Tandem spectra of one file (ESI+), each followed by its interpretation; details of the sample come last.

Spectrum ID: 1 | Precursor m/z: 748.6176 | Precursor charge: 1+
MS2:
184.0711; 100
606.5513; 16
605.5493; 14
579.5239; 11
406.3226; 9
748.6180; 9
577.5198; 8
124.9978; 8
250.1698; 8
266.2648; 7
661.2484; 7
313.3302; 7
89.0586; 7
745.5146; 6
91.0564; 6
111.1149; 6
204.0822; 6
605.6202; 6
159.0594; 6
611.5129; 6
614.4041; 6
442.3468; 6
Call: [M+H]+ of PC O-34:0, C42H86NO7P (rule-based lipid annotation). Elutes at 9.1 min.
Peak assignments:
- 605.5493 C39H73O4+
- 605.6202 C41H81O2+
- 606.5513 C35H77NO4P+
- 748.6180 precursor

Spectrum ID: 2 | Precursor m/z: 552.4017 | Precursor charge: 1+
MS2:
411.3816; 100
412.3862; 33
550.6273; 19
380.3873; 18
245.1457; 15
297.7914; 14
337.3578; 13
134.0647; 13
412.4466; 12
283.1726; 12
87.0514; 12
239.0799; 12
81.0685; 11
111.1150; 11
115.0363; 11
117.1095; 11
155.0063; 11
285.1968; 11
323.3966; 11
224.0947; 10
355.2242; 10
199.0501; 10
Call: Lipid: LPE 23:0 (C28H58NO7P, [M+H]+). Branching and the place of the chain on the backbone are not determined. Elutes at 9.3 min.
Peak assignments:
- 81.0685 C6H9+
- 111.1150 C8H15+
- 199.0501 C9H12O3P+
- 355.2242 C16H36O6P+
- 380.3873 C25H50NO+
- 411.3816 C26H51O3+
- 412.4466 C27H58NO+

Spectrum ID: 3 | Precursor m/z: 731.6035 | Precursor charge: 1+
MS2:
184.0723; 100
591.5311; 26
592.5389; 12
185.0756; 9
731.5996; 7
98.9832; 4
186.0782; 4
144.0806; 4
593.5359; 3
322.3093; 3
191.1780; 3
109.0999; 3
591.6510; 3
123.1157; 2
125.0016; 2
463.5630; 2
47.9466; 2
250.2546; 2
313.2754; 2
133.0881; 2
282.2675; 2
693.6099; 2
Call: SM 36:1;O2, C41H83N2O6P, [M+H]+; sphingomyelin by its class-specific fragments. Elutes at 9.4 min.
Peak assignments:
- 592.5389 C34H75NO4P+
- 731.5996 precursor

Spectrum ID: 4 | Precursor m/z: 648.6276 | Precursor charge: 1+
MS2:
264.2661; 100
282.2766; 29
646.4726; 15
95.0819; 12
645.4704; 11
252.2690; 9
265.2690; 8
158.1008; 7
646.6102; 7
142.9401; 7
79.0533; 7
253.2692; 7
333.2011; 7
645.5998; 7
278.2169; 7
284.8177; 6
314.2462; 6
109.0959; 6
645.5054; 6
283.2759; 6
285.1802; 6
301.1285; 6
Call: Head-group and chain ions give ceramide: Cer 18:1;O2/24:1, C42H81NO3, [M+H]+. Elutes at 9.9 min.
Peak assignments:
- 79.0533 C6H7+
- 252.2690 C17H34N+
- 264.2661 C18H34N+
- 282.2766 C18H36NO+

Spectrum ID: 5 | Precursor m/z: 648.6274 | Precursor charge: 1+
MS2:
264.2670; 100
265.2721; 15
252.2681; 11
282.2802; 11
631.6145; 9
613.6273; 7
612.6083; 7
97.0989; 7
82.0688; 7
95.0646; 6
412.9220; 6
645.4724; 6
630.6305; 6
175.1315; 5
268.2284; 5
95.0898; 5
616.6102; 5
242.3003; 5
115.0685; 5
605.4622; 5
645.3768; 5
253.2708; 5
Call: Level 3: Cer 18:1;O2/24:1 | C42H81NO3 | [M+H]+. Elutes at 10.0 min.
Peak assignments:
- 175.1315 C9H19O3+
- 252.2681 C17H34N+
- 264.2670 C18H34N+
- 268.2284 C16H30NO2+
- 282.2802 C18H36NO+
- 612.6083 C42H78NO+ (loss of 2 H2O)

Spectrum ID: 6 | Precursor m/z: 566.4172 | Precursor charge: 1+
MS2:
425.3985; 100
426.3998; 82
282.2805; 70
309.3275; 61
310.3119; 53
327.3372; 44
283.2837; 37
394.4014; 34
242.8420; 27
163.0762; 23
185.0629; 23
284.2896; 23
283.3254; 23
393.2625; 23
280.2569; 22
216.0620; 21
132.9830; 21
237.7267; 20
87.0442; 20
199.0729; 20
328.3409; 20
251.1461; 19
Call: Fragments are those of a lysophosphatidylethanolamine. Mass fits LPE 24:0, C29H60NO7P, as [M+H]+. Elutes at 10.2 min.
Peak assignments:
- 87.0442 C4H7O2+
- 163.0762 C10H11O2+
- 216.0620 C5H15NO6P+
- 282.2805 C18H36NO+
- 310.3119 C20H40NO+
- 394.4014 C26H52NO+
- 425.3985 C27H53O3+

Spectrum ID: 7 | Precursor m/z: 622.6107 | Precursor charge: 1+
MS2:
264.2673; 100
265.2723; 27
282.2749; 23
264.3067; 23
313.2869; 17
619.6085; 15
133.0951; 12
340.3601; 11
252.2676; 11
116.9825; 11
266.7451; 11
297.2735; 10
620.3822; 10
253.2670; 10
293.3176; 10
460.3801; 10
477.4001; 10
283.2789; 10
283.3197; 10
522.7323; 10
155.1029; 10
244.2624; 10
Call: Fragments are those of a ceramide. Mass fits Cer 18:1;O2/22:0, C40H79NO3, as [M+H]+. Elutes at 10.4 min.
Peak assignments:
- 244.2624 C15H34NO+
- 252.2676 C17H34N+
- 264.2673 C18H34N+
- 293.3176 C21H41+
- 313.2869 C23H37+

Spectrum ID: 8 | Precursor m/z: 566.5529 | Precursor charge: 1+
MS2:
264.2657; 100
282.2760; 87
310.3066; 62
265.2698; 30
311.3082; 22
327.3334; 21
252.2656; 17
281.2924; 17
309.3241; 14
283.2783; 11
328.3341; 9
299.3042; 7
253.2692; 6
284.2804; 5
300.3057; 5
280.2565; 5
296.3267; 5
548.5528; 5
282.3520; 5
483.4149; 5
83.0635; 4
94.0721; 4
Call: [M+H]+ of Cer 18:1;O2/18:0, C36H71NO3 (rule-based lipid annotation). Double-bond positions are not determined. Elutes at 11.3 min.
Peak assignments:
- 252.2656 C17H34N+
- 264.2657 C18H34N+
- 282.2760 C18H36NO+
- 310.3066 C20H40NO+

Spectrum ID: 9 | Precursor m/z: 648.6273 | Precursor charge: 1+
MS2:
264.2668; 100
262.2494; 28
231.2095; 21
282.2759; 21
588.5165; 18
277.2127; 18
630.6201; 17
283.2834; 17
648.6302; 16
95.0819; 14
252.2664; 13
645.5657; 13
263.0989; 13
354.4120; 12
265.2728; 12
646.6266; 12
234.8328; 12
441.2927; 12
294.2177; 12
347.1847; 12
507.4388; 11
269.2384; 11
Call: Cer 18:1;O2/24:1, C42H81NO3, [M+H]+; ceramide by its class-specific fragments. Elutes at 11.4 min.
Peak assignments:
- 231.2095 C17H27+
- 252.2664 C17H34N+
- 264.2668 C18H34N+
- 282.2759 C18H36NO+
- 630.6201 C42H80NO2+ (loss of H2O)
- 648.6302 precursor

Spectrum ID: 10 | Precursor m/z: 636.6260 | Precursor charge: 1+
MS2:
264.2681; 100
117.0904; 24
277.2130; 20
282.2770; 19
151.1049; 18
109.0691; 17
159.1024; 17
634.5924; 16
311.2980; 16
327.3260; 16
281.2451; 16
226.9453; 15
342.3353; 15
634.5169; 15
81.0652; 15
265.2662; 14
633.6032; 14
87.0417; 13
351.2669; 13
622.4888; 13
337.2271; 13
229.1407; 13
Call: Lipid: Cer 18:1;O2/23:0 (C41H81NO3, [M+H]+). Elutes at 12.4 min.
Peak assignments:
- 117.0904 C6H13O2+
- 159.1024 C8H15O3+
- 264.2681 C18H34N+
- 277.2130 C18H29O2+
- 281.2451 C18H33O2+
- 282.2770 C18H36NO+
- 327.3260 C21H43O2+
- 342.3353 C21H44NO2+

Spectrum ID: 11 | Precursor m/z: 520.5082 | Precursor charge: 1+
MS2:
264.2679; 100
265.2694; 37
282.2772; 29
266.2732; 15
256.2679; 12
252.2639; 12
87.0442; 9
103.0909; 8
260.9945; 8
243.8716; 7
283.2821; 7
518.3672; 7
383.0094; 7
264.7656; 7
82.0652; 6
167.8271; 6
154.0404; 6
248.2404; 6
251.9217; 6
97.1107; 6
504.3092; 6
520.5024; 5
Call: Level 3: Cer 18:1;O2/16:0 | C34H67NO3 | [M+H-H2O]+. Elutes at 12.6 min.
Peak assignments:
- 82.0652 C5H8N+
- 87.0442 C4H7O2+
- 264.2679 C18H34N+
- 282.2772 C18H36NO+
- 520.5024 precursor

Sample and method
Organism listed for the study: Homo sapiens
MS platform: maXis
Preparation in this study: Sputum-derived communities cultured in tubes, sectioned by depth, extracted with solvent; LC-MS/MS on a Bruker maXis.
Sample metadata: material: sputum culture section; treatment: untreated
Title: 3D WinCF Tubes
